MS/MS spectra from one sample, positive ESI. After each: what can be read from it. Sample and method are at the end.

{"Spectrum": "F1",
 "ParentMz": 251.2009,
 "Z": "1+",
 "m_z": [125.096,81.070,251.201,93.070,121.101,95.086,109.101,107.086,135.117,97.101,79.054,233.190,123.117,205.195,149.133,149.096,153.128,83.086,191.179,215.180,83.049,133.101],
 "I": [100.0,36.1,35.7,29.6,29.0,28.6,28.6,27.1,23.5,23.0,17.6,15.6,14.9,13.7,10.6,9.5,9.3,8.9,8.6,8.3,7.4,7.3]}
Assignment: Composition C16H27O2+; not identified further. Confidence 1.00. Elutes at 4.9 min.
Assigned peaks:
  79.054: C6H7+
  81.070: C6H9+
  83.049: C5H7O+
  83.086: C6H11+
  93.070: C7H9+
  95.086: C7H11+
  97.101: C7H13+
  107.086: C8H11+
  109.101: C8H13+
  121.101: C9H13+
  123.117: C9H15+
  125.096: C8H13O+
  133.101: C10H13+
  135.117: C10H15+
  149.096: C10H13O+
  149.133: C11H17+
  153.128: C10H17O+ (C6H10O lost)
  191.179: C14H23+ (C2H4O2 lost)
  205.195: C15H25+ (CH2O2 lost)
  215.180: C16H23+ (2 H2O lost)
  233.190: C16H25O+ (H2O lost)
  251.201: C16H27O2+ precursor

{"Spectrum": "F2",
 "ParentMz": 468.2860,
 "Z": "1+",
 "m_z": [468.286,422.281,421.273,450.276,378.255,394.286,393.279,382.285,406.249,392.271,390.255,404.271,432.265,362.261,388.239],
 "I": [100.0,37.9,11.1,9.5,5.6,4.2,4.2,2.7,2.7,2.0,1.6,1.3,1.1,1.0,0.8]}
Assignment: Composition C27H38N3O4+; not identified further. Class: Carboxylic acids and derivatives. Confidence 0.92. Elutes at 4.5 min.
Assigned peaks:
  378.255: C24H32N3O+ (C3H6O3 lost)
  382.285: C24H36N3O+ (C3H2O3 lost)
  390.255: C25H32N3O+ (C2H6O3 lost)
  392.271: C25H34N3O+ (C2H4O3 lost)
  394.286: C25H36N3O+ (C2H2O3 lost)
  406.249: C25H32N3O2+ (C2H6O2 lost)
  421.273: C26H35N3O2+•
  422.281: C26H36N3O2+ (CH2O2 lost)
  450.276: C27H36N3O3+ (H2O lost)
  468.286: C27H38N3O4+ precursor

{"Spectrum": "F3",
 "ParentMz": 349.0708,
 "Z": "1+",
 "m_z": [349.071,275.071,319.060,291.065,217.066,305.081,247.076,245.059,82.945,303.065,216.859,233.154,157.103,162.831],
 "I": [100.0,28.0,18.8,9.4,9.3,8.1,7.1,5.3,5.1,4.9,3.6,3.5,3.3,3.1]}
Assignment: Ion C20H13O6+, likely [M+H]+ of C20H12O6; structure open. Class: Arylnaphthalene lignans. Confidence 0.95. Elutes at 4.5 min.
Candidates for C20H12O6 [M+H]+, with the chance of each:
  Taiwanin C, O=C1OCc2cc3cc4c(cc3c(-c3ccc5c(c3)OCO5)c21)OCO4, p=11%
  Justicidin e, O=C1OCc2c1cc1cc3c(cc1c2-c1ccc2c(c1)OCO2)OCO3, p=6%
  Helioxanthin, O=C1OCc2c1cc1ccc3c(c1c2-c1ccc2c(c1)OCO2)OCO3, p=5%
  none of these, p=78%
Assigned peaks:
  217.066: C16H9O+
  245.059: C17H9O2+
  247.076: C17H11O2+
  275.071: C18H11O3+ (C2H2O3 lost)
  291.065: C18H11O4+ (C2H2O2 lost)
  303.065: C19H11O4+ (CH2O2 lost)
  305.081: C19H13O4+ (CO2 lost)
  319.060: C19H11O5+ (CH2O lost)
  349.071: C20H13O6+ precursor

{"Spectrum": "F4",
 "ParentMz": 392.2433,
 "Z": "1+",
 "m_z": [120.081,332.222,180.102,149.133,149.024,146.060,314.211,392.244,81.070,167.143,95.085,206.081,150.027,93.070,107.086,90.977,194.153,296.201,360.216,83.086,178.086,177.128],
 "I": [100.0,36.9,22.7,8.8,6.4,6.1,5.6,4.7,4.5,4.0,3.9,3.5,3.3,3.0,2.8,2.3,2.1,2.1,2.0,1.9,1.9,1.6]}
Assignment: Ion C22H34NO5+, likely [M+H]+ of C22H33NO5; structure open. Class: Carboxylic acids and derivatives. Confidence 0.95. Elutes at 5.0 min.
Assigned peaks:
  81.070: C6H9+
  120.081: C8H10N+
  146.060: C9H8NO+
  149.024: C8H5O3+
  149.133: C11H17+
  167.143: C11H19O+
  180.102: C10H14NO2+
  314.211: C20H28NO2+ (C2H6O3 lost)
  332.222: C20H30NO3+ (C2H4O2 lost)
  392.244: C22H34NO5+ precursor

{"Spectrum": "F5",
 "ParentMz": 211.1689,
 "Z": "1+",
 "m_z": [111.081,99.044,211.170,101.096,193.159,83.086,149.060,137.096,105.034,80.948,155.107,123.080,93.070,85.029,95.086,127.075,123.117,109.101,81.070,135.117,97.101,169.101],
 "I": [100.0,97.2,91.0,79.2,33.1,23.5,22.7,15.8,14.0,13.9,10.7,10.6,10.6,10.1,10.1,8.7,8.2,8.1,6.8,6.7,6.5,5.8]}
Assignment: Composition C13H23O2+; not identified further. Confidence 1.00. Elutes at 4.8 min.
Assigned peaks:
  81.070: C6H9+
  83.086: C6H11+
  85.029: C4H5O2+
  93.070: C7H9+
  95.086: C7H11+
  97.101: C7H13+
  99.044: C5H7O2+
  101.096: C6H13O+
  109.101: C8H13+
  111.081: C7H11O+
  123.080: C8H11O+ (C5H12O lost)
  123.117: C9H15+ (C4H8O2 lost)
  127.075: C7H11O2+ (C6H12 lost)
  135.117: C10H15+ (C3H8O2 lost)
  137.096: C9H13O+ (C4H10O lost)
  155.107: C9H15O2+ (C4H8 lost)
  193.159: C13H21O+ (H2O lost)
  211.170: C13H23O2+ precursor

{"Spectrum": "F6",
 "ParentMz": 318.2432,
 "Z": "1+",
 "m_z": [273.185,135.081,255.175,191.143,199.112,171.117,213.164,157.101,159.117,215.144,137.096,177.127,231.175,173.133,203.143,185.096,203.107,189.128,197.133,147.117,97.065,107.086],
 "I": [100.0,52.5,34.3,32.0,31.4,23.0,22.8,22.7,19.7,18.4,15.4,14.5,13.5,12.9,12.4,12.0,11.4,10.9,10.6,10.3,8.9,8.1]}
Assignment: Composition C20H32NO2+; not identified further. Confidence 1.00. Elutes at 4.5 min.
Assigned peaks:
  97.065: C6H9O+
  107.086: C8H11+
  135.081: C9H11O+
  137.096: C9H13O+
  147.117: C11H15+
  157.101: C12H13+
  159.117: C12H15+
  171.117: C13H15+
  173.133: C13H17+
  177.127: C12H17O+
  189.128: C13H17O+
  191.143: C13H19O+
  203.107: C13H15O2+
  203.143: C14H19O+
  213.164: C16H21+
  215.144: C15H19O+
  231.175: C16H23O+ (C4H9NO lost)
  255.175: C18H23O+ (C2H9NO lost)
  273.185: C18H25O2+ (C2H7N lost)

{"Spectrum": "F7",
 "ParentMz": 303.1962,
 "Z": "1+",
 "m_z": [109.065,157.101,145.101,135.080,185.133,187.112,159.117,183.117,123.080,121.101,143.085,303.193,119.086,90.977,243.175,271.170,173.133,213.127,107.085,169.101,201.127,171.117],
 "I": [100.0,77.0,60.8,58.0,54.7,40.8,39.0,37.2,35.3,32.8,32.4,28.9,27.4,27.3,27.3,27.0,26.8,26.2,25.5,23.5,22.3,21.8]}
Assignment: Composition C19H27O3+; not identified further. Confidence 1.00. Elutes at 4.8 min.
Assigned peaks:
  107.085: C8H11+
  109.065: C7H9O+
  119.086: C9H11+
  121.101: C9H13+
  123.080: C8H11O+
  135.080: C9H11O+
  143.085: C11H11+
  145.101: C11H13+
  157.101: C12H13+
  159.117: C12H15+
  169.101: C13H13+
  171.117: C13H15+
  173.133: C13H17+
  183.117: C14H15+
  185.133: C14H17+
  187.112: C13H15O+
  201.127: C14H17O+
  213.127: C15H17O+ (C4H10O2 lost)
  243.175: C17H23O+ (C2H4O2 lost)
  271.170: C18H23O2+ (CH4O lost)
  303.193: C19H27O3+ precursor

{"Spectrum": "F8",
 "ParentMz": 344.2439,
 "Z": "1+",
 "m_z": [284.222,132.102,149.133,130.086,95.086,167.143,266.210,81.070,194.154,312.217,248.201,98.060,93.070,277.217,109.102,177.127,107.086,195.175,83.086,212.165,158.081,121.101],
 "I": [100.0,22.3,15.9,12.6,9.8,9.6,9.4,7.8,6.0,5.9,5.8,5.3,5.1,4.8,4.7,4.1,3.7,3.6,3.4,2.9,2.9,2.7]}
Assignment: Ion C18H34NO5+, likely [M+H]+ of C18H33NO5; structure open. Confidence 0.92. Elutes at 4.7 min.
Assigned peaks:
  81.070: C6H9+
  93.070: C7H9+
  95.086: C7H11+
  98.060: C5H8NO+
  109.102: C8H13+
  130.086: C6H12NO2+
  132.102: C6H14NO2+
  149.133: C11H17+
  167.143: C11H19O+
  177.127: C12H17O+
  194.154: C12H20NO+
  248.201: C16H26NO+ (C2H8O4 lost)
  284.222: C16H30NO3+ (C2H4O2 lost)
  312.217: C17H30NO4+ (CH4O lost)

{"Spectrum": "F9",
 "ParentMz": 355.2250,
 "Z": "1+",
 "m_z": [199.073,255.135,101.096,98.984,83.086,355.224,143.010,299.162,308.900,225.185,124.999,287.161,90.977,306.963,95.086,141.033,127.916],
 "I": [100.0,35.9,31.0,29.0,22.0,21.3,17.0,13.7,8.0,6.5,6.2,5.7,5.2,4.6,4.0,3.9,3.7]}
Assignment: Ion C16H36O6P+, likely [M+H]+ of C16H35O6P; structure open. Class: Organic phosphoric acids and derivatives. Confidence 0.98. Elutes at 5.1 min.
Candidates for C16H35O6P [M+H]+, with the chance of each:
  CCCCOCCOP(=O)(OCCCC)OCCOCCCC (in silico), p=22%
  none of these, p=78%
Assigned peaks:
  83.086: C6H11+
  98.984: H4O4P+
  101.096: C6H13O+
  124.999: C2H6O4P+
  143.010: C2H8O5P+
  199.073: C6H16O5P+
  225.185: C14H25O2+
  255.135: C10H24O5P+
  287.161: C11H28O6P+ (C5H8 lost)
  299.162: C12H28O6P+ (C4H8 lost)
  355.224: C16H36O6P+ precursor

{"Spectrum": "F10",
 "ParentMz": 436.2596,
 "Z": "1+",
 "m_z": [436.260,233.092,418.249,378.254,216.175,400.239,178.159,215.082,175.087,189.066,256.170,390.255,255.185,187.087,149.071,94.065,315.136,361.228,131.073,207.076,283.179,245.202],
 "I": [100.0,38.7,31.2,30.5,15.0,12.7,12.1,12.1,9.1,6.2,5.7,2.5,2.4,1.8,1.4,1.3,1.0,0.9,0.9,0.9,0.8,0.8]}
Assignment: Ion C26H34N3O3+, likely [M+H]+ of C26H33N3O3; structure open. Confidence 0.80. Elutes at 4.6 min.
Assigned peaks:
  175.087: C10H11N2O+
  178.159: C12H20N+
  187.087: C11H11N2O+
  189.066: C10H9N2O2+
  215.082: C12H11N2O2+
  216.175: C15H22N+
  233.092: C12H13N2O3+
  255.185: C17H23N2+
  256.170: C17H22NO+
  378.254: C24H32N3O+ (C2H2O2 lost)
  390.255: C25H32N3O+ (CH2O2 lost)
  400.239: C26H30N3O+ (2 H2O lost)
  418.249: C26H32N3O2+ (H2O lost)
  436.260: C26H34N3O3+ precursor

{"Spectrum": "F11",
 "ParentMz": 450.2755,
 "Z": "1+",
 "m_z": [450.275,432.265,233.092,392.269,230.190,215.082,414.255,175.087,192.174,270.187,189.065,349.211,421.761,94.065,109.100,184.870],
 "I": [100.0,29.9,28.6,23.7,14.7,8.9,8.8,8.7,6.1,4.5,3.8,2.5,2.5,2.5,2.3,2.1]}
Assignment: Ion C27H36N3O3+, likely [M+H]+ of C27H35N3O3; structure open. Confidence 0.71. Elutes at 4.8 min.
Assigned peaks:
  94.065: C6H8N+
  175.087: C10H11N2O+
  189.065: C10H9N2O2+
  192.174: C13H22N+
  215.082: C12H11N2O2+
  230.190: C16H24N+
  233.092: C12H13N2O3+
  270.187: C18H24NO+
  392.269: C25H34N3O+ (C2H2O2 lost)
  414.255: C27H32N3O+ (2 H2O lost)
  432.265: C27H34N3O2+ (H2O lost)
  450.275: C27H36N3O3+ precursor

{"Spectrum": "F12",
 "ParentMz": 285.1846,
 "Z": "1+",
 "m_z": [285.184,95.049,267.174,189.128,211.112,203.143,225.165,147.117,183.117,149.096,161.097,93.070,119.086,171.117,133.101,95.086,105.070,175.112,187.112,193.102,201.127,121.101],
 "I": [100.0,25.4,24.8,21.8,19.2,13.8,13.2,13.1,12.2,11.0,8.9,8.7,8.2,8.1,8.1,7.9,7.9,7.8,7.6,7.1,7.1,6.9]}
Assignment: Composition C19H25O2+; not identified further. Confidence 0.99. Elutes at 4.7 min.
Assigned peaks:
  93.070: C7H9+
  95.049: C6H7O+
  95.086: C7H11+
  105.070: C8H9+
  119.086: C9H11+
  121.101: C9H13+
  133.101: C10H13+
  147.117: C11H15+
  149.096: C10H13O+
  161.097: C11H13O+
  171.117: C13H15+
  175.112: C12H15O+
  183.117: C14H15+
  187.112: C13H15O+ (C6H10O lost)
  189.128: C13H17O+ (C6H8O lost)
  201.127: C14H17O+ (C5H8O lost)
  203.143: C14H19O+ (C5H6O lost)
  211.112: C15H15O+ (C4H10O lost)
  225.165: C17H21+ (C2H4O2 lost)
  267.174: C19H23O+ (H2O lost)
  285.184: C19H25O2+ precursor

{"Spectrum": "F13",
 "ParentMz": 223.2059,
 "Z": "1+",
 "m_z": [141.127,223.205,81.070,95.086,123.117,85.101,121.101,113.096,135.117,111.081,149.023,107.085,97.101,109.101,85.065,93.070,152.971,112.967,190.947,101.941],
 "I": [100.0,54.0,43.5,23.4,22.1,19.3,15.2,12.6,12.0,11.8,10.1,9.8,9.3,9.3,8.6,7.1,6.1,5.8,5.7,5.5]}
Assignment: Composition C15H27O+; not identified further. Confidence 1.00. Elutes at 4.9 min.
Assigned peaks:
  81.070: C6H9+
  85.065: C5H9O+
  85.101: C6H13+
  93.070: C7H9+
  95.086: C7H11+
  97.101: C7H13+
  107.085: C8H11+
  109.101: C8H13+
  111.081: C7H11O+
  113.096: C7H13O+
  121.101: C9H13+
  123.117: C9H15+
  135.117: C10H15+ (C5H12O lost)
  141.127: C9H17O+ (C6H10 lost)
  223.205: C15H27O+ precursor

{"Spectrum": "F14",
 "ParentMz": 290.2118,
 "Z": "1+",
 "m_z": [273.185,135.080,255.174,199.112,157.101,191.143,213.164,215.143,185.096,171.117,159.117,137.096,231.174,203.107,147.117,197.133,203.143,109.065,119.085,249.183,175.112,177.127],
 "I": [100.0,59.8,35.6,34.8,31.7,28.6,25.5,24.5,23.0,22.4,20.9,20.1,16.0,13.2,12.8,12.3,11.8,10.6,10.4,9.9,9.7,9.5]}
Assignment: Composition C18H28NO2+; not identified further. Confidence 1.00. Elutes at 4.5 min.
Assigned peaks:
  109.065: C7H9O+
  119.085: C9H11+
  135.080: C9H11O+
  137.096: C9H13O+
  147.117: C11H15+
  157.101: C12H13+
  159.117: C12H15+
  171.117: C13H15+
  175.112: C12H15O+
  177.127: C12H17O+
  191.143: C13H19O+ (C5H9NO lost)
  197.133: C15H17+ (C3H11NO2 lost)
  203.107: C13H15O2+ (C5H13N lost)
  203.143: C14H19O+ (C4H9NO lost)
  213.164: C16H21+ (C2H7NO2 lost)
  215.143: C15H19O+ (C3H9NO lost)
  231.174: C16H23O+ (C2H5NO lost)
  255.174: C18H23O+ (H2O + NH3 lost)
  273.185: C18H25O2+ (NH3 lost)

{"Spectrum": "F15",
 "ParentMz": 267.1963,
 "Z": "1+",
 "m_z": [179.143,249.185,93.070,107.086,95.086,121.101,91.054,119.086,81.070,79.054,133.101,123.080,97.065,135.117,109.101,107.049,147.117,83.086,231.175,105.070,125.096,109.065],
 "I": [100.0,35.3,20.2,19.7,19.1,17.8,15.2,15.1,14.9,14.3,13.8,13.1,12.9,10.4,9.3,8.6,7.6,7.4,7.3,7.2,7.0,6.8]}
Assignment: Composition C16H27O3+; not identified further. Confidence 1.00. Elutes at 4.6 min.
Assigned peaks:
  79.054: C6H7+
  81.070: C6H9+
  83.086: C6H11+
  91.054: C7H7+
  93.070: C7H9+
  95.086: C7H11+
  97.065: C6H9O+
  105.070: C8H9+
  107.049: C7H7O+
  107.086: C8H11+
  109.065: C7H9O+
  109.101: C8H13+
  119.086: C9H11+
  121.101: C9H13+
  123.080: C8H11O+
  125.096: C8H13O+
  133.101: C10H13+
  135.117: C10H15+
  147.117: C11H15+
  179.143: C12H19O+ (C4H8O2 lost)
  231.175: C16H23O+ (2 H2O lost)
  249.185: C16H25O2+ (H2O lost)

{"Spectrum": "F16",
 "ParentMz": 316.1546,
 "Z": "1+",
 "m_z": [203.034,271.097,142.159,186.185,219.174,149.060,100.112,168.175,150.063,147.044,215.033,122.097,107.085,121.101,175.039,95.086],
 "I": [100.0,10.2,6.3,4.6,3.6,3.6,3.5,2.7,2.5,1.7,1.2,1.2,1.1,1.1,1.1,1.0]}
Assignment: Tentative composition C18H22NO4+. Confidence 0.88. Elutes at 4.5 min.
Assigned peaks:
  203.034: C11H7O4+
  271.097: C16H15O4+ (C2H7N lost)

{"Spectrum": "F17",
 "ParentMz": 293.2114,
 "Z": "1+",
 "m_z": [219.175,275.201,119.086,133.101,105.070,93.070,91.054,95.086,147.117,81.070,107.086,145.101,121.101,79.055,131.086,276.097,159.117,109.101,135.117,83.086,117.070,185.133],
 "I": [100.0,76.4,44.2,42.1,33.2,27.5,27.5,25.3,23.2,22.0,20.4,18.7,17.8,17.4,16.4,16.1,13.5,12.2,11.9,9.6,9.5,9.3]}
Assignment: Composition C18H29O3+; not identified further. Confidence 1.00. Elutes at 4.9 min.
Assigned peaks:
  79.055: C6H7+
  81.070: C6H9+
  83.086: C6H11+
  91.054: C7H7+
  93.070: C7H9+
  95.086: C7H11+
  105.070: C8H9+
  107.086: C8H11+
  109.101: C8H13+
  117.070: C9H9+
  119.086: C9H11+
  121.101: C9H13+
  131.086: C10H11+
  133.101: C10H13+
  135.117: C10H15+
  145.101: C11H13+
  147.117: C11H15+
  159.117: C12H15+
  219.175: C15H23O+ (C3H6O2 lost)
  275.201: C18H27O2+ (H2O lost)

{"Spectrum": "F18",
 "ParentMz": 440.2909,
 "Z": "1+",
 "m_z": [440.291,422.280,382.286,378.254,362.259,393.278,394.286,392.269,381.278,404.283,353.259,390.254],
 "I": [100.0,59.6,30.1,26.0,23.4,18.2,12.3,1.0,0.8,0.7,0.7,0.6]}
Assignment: Composition C26H38N3O3+; not identified further. Confidence 0.99. Elutes at 4.7 min.
Assigned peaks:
  362.259: C24H32N3+ (C2H6O3 lost)
  378.254: C24H32N3O+ (C2H6O2 lost)
  382.286: C24H36N3O+ (C2H2O2 lost)
  393.278: C25H35N3O+•
  394.286: C25H36N3O+ (CH2O2 lost)
  422.280: C26H36N3O2+ (H2O lost)
  440.291: C26H38N3O3+ precursor

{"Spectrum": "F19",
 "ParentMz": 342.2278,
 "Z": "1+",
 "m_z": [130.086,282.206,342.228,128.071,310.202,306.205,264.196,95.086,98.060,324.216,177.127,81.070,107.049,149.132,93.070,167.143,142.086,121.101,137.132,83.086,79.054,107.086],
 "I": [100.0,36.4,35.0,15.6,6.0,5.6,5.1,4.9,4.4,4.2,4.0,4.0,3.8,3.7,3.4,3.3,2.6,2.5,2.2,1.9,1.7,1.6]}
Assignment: Composition C18H32NO5+; not identified further. Class: Carboxylic acids and derivatives. Confidence 0.99. Elutes at 4.5 min.
Assigned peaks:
  95.086: C7H11+
  98.060: C5H8NO+
  128.071: C6H10NO2+
  130.086: C6H12NO2+
  177.127: C12H17O+
  264.196: C16H26NO2+ (C2H6O3 lost)
  282.206: C16H28NO3+ (C2H4O2 lost)
  306.205: C18H28NO3+ (2 H2O lost)
  310.202: C17H28NO4+ (CH4O lost)
  324.216: C18H30NO4+ (H2O lost)
  342.228: C18H32NO5+ precursor

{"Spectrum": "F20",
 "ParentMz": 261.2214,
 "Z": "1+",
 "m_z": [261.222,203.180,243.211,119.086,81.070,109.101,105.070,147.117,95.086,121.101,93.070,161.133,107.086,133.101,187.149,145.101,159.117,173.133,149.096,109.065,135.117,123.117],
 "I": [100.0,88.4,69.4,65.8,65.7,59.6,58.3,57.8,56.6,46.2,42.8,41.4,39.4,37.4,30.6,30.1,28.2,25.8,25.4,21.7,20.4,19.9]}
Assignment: Composition C18H29O+; not identified further. Confidence 1.00. Elutes at 4.7 min.
Assigned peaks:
  81.070: C6H9+
  93.070: C7H9+
  95.086: C7H11+
  105.070: C8H9+
  107.086: C8H11+
  109.065: C7H9O+
  109.101: C8H13+
  119.086: C9H11+
  121.101: C9H13+
  123.117: C9H15+
  133.101: C10H13+
  135.117: C10H15+
  145.101: C11H13+
  147.117: C11H15+
  149.096: C10H13O+
  159.117: C12H15+
  161.133: C12H17+
  173.133: C13H17+ (C5H12O lost)
  187.149: C14H19+ (C4H10O lost)
  203.180: C15H23+ (C3H6O lost)
  243.211: C18H27+ (H2O lost)
  261.222: C18H29O+ precursor

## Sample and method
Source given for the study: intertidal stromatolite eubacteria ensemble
MS platform: Q Exactive
Preparation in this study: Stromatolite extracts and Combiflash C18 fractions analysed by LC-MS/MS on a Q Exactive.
Setting: intertidal pool
Data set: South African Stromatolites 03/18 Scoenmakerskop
